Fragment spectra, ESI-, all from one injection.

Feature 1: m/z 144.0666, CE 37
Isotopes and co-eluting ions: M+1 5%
strong (>30%): 58.0297 [C2H4NO-] 102.0560 [C4H8NO2-]
medium (5-30%): 72.1070 144.0670 [C6H10NO3- precursor] 117.0209 72.1035
ID: Likely formula C6H11NO3 ([M-H]-, ion C6H10NO3-). Elutes at 1514 s.
Possible structures for C6H11NO3 [M-H]- (probability): 4-acetamidobutanoate, CC(=O)NCCCC(=O)O: 34%; 3-acetamidobutanoic acid, CC(=O)NC(C)CC(=O)O: 7%; none of these: 59%

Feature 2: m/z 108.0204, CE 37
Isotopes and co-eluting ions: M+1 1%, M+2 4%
strong (>30%): 90.0099 [C4N3-]
medium (5-30%): 66.0348 65.0146 [C3HN2-] 108.0210 [C4H2N3O- precursor] 64.0065 [C3N2-•]
ID: Likely formula C4H3N3O ([M-H]-, ion C4H2N3O-). Elutes at 1510 s.
Possible structures for C4H3N3O [M-H]- (probability): 2-[amino(hydroxy)methylidene]propanedinitrile, N#CC(C#N)=C(N)O: 20%; N#CCC(C#N)=NO (in silico): 11%; 2-[(hydroxyamino)methylidene]propanedinitrile, N#CC(C#N)=CNO: 7%; none of these: 62%

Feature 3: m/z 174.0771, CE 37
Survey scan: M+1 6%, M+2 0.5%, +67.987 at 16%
strong (>30%): 102.0559 [C4H8NO2-]
weak (<5%): 75.0088 [C2H3O3-] 116.0717 174.0774 [C7H12NO4- precursor]
ID: Likely formula C7H13NO4 ([M-H]-, ion C7H12NO4-). Elutes at 1500 s.

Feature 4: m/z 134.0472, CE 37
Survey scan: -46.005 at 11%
strong (>30%): 134.0472 [C5H4N5- precursor]
medium (5-30%): 107.0363 [C4H3N4-]
weak (<5%): 92.0253 [C4H2N3-] 112.1408
ID: Composition C5H4N5-; not identified further. Elutes at 1480 s.

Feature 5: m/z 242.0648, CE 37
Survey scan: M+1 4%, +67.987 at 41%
strong (>30%): 102.0560 [C4H8NO2-] 174.0776 [C7H12NO4-]
medium (5-30%): 170.0438 [C5H9NNaO4-] 130.0873 [C6H12NO2-] 75.0088 [C2H3O3-] 98.8968 184.0590 [C6H11NNaO4-] 87.0961
ID: Likely formula C7H13NO4 ([M-H+HCOONa]-, ion C8H13NNaO6-). Another ion of the same compound would help confirm this. Elutes at 1520 s.

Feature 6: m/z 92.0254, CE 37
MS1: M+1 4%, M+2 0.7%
strong (>30%): 65.0145 [C3HN2-]
medium (5-30%): 92.0255 [C4H2N3- precursor]
weak (<5%): 64.0066 72.0765
ID: Likely formula C4H3N3 ([M-H]-, ion C4H2N3-). Elutes at 1514 s.
Possible structures for C4H3N3 [M-H]- (probability): 2-(aminomethylidene)propanedinitrile, N#CC(C#N)=CN: 29%; 2-aminobut-2-enedinitrile, N#CC=C(N)C#N: 5%; 1H-pyrazole-4-carbonitrile, N#Cc1cn[nH]c1: 4%; none of these: 62%

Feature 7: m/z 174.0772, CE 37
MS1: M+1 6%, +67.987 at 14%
strong (>30%): 102.0559 [C4H8NO2-]
weak (<5%): 75.0087 [C2H3O3-] 116.0718 174.0779 [C7H12NO4- precursor]
ID: Likely formula C7H13NO4 ([M-H]-, ion C7H12NO4-). Elutes at 1525 s.

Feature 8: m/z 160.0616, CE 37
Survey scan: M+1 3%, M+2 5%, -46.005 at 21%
strong (>30%): 59.0137 [C2H3O2-] 74.0247 [C2H4NO2-]
medium (5-30%): 131.9846 103.9897 85.0299 [C4H5O2-] 102.1206 104.0249
ID: Composition C6H10NO4-; not identified further. Elutes at 1483 s.

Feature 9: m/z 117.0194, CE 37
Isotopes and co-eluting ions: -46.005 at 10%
strong (>30%): 117.0208 73.0296 [C3H5O2-]
medium (5-30%): 90.0099 65.0145
ID: Composition C4H5O4-; not identified further. Elutes at 1478 s.

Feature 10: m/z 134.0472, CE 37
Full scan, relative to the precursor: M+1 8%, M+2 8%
strong (>30%): 134.0471 [C5H4N5- precursor] 107.0366 [C4H3N4-]
medium (5-30%): 92.0256 [C4H2N3-]
weak (<5%): 110.8799 77.9397
ID: Composition C5H4N5-; not identified further. Elutes at 1505 s.

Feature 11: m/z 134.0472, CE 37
strong (>30%): 134.0471 [C5H4N5- precursor] 107.0364 [C4H3N4-]
medium (5-30%): 92.0253 [C4H2N3-]
weak (<5%): 58.0786 130.9571
ID: Composition C5H4N5-; not identified further. Elutes at 1531 s.

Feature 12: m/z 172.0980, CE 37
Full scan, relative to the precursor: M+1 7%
strong (>30%): 172.0982 [C8H14NO3- precursor] 85.0296 [C4H5O2-]
medium (5-30%): 84.0819 [C5H10N-] 86.0613 [C4H8NO-] 57.0344 [C3H5O-]
ID: Likely formula C8H15NO3 ([M-H]-, ion C8H14NO3-). Elutes at 1479 s.
Possible structures for C8H15NO3 [M-H]- (probability): CC(C)(C(=O)O)N1CCOCC1: 33%; none of these: 67%

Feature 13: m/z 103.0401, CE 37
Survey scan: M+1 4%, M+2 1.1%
strong (>30%): 59.0137 [C2H3O2-]
medium (5-30%): 103.0400 [C4H7O3- precursor] 57.0343 [C3H5O-]
ID: Composition C4H7O3-; not identified further. Elutes at 1497 s.

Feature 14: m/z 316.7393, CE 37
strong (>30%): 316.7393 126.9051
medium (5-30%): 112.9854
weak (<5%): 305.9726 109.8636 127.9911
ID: Unknown. Elutes at 1511 s.

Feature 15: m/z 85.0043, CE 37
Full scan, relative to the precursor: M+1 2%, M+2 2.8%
strong (>30%): 85.0044 [C2HN2O2- precursor]
medium (5-30%): 57.9934 [CNO2-]
weak (<5%): 78.9981 51.0410
ID: Likely formula C2H2N2O2 ([M-H]-, ion C2HN2O2-). Elutes at 1513 s.

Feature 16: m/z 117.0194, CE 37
strong (>30%): 117.0208 73.0294 [C3H5O2-]
medium (5-30%): 90.0097 113.0531
ID: Likely formula C4H6O4 ([M-H]-, ion C4H5O4-). Elutes at 1490 s.
Possible structures for C4H6O4 [M-H]- (probability): Succinic acid, O=C(O)CCC(=O)O: 34%; CC(O)C(=O)C(=O)O: 6%; Methylmalonic acid, CC(C(=O)O)C(=O)O: 6%; none of these: 54%

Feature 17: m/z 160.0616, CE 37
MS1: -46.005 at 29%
strong (>30%): 59.0137 [C2H3O2-] 131.9848 74.0246 [C2H4NO2-]
medium (5-30%): 103.9895 85.0295 [C4H5O2-] 61.9883
ID: Composition C6H10NO4-; not identified further. Elutes at 1508 s.

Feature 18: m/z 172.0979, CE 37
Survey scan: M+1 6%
strong (>30%): 85.0295 [C4H5O2-] 172.0983 [C8H14NO3- precursor] 84.0818 [C5H10N-]
medium (5-30%): 86.0612 [C4H8NO-] 130.0873 [C6H12NO2-] 57.0343 [C3H5O-] 111.0815 [C7H11O-] 106.8660
weak (<5%): 65.0652
ID: Composition C8H14NO3-; not identified further. Elutes at 1528 s.

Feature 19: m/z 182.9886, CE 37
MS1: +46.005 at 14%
strong (>30%): 112.9857 [C2F3O2-] 68.9958 [CF3-]
weak (<5%): 97.0097 120.1322 155.1021
ID: Composition C3HF6O2-; not identified further. Elutes at 1526 s.

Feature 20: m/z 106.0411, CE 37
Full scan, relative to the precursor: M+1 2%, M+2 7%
strong (>30%): 106.0412 [C5H4N3- precursor]
medium (5-30%): 65.0144 [C3HN2-] 79.0302 [C4H3N2-]
weak (<5%): 100.9992
ID: Likely formula C5H5N3 ([M-H]-, ion C5H4N3-). Elutes at 1491 s.
Possible structures for C5H5N3 [M-H]- (probability): 5H-imidazo[1,2-b]pyrazole, c1cn2[nH]ccc2n1: 7%; 5-methyl-1H-pyrazole-3-carbonitrile, Cc1cc(C#N)n[nH]1: 3%; none of these: 90%

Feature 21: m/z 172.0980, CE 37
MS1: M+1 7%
strong (>30%): 85.0295 [C4H5O2-] 172.0981 [C8H14NO3- precursor]
medium (5-30%): 84.0819 [C5H10N-] 86.0614 [C4H8NO-] 57.0344 [C3H5O-]
weak (<5%): 87.9644 53.0251
ID: Composition C8H14NO3-; not identified further. Elutes at 1504 s.

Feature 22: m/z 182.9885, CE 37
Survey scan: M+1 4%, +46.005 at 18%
strong (>30%): 112.9857 [C2F3O2-] 68.9958 [CF3-]
weak (<5%): 105.0199 139.0353
ID: Composition C3HF6O2-; not identified further. Elutes at 1500 s.

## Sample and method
Source: Mus musculus
Instrument: Thermo Q Exactive Plus Orbitrap
Sample: treatment: 5 mM glutamine resupply after glutamine-free medium; time: 60 min after glutamine; genotype: GLS2 knockout; material: primary hepatocytes; chromatography: Other; HILICpak VT50 2D column (150 mm x 2.0 mm, 5 µm particle size, Shodex, Japan)
Dataset: GLS2KO vs WT mouse hepatocytes
Accession: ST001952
